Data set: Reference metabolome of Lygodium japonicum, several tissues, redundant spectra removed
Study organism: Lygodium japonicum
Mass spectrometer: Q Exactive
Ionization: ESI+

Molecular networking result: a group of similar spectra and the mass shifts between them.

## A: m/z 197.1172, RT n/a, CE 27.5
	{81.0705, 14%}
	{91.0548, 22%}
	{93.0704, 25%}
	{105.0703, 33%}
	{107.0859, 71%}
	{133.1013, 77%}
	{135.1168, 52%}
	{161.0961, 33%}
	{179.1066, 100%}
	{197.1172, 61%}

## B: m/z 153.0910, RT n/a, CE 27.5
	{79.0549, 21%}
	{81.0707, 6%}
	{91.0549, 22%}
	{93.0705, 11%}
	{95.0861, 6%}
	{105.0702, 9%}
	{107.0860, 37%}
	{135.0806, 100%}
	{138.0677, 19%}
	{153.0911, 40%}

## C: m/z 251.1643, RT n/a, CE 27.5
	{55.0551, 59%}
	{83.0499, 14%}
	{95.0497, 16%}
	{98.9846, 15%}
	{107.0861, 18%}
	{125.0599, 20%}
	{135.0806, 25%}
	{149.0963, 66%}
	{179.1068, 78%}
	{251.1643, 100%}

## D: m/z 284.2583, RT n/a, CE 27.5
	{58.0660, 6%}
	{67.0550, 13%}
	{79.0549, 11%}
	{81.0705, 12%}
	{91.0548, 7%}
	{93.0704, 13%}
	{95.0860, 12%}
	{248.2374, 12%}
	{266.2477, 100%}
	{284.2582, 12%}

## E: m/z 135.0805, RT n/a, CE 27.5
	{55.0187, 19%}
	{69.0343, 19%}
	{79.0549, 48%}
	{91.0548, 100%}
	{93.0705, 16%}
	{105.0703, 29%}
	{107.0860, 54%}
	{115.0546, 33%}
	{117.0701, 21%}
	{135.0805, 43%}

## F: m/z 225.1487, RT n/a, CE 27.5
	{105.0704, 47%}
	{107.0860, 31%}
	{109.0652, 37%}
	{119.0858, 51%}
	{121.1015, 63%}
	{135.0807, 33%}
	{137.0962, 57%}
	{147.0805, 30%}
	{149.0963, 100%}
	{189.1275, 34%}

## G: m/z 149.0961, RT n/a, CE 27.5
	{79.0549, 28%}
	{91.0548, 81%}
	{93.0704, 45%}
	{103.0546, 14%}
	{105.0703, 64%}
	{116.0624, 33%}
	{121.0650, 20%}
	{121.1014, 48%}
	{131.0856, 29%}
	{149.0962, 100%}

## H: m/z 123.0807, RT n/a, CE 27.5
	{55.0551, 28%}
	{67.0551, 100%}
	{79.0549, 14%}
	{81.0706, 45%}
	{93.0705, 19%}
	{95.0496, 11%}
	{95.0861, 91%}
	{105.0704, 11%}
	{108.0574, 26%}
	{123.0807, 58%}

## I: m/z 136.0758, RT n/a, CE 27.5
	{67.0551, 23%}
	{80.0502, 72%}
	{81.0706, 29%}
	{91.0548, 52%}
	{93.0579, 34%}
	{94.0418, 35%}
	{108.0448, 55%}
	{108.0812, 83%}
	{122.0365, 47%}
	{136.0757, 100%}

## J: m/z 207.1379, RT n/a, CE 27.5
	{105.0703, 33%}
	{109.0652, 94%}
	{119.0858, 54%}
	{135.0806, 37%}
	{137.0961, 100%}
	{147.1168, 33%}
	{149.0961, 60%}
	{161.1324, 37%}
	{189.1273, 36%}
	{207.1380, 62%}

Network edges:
A = B +C2H4O (44.0262)
C = A +C4H6 (54.0471)
D = B +C8H21N (131.1673)
B = E +H2O (18.0105)
C = F +C2H2 (26.0156)
G = E +CH2 (14.0156)
E = H +C (11.9998)
I = E +N -CH (0.9953)
F = J +H2O (18.0108)

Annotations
A: [M+H]+, C11H16O3, C12(C)CC(O)CC(C)(C)C1=CC(=O)O2, Loliolide [level 2]. Belongs to Benzofurans.
B: Peaks explained: 135.0806 C9H11O+, 107.0860 C8H11+, 91.0549 C7H7+, 79.0549 C6H7+. The ion is C9H13O2+. Confidence 1.00.
C: The ion is C15H23O3+.
D: C17H34NO2+; most likely C17H33NO2 as [M+H]+. No structure assigned. Confidence 0.97.
E: The ion is C9H11O+.
F: The ion is C13H21O3+.
G: The ion is C10H13O+.
H: The ion is C8H11O+.
I: Assigned ions: 108.0812 C7H10N+, 108.0448 C6H6NO+, 80.0502 C5H6N+. The ion is C8H10NO+. Confidence 1.00.
J: The ion is C13H19O2+.
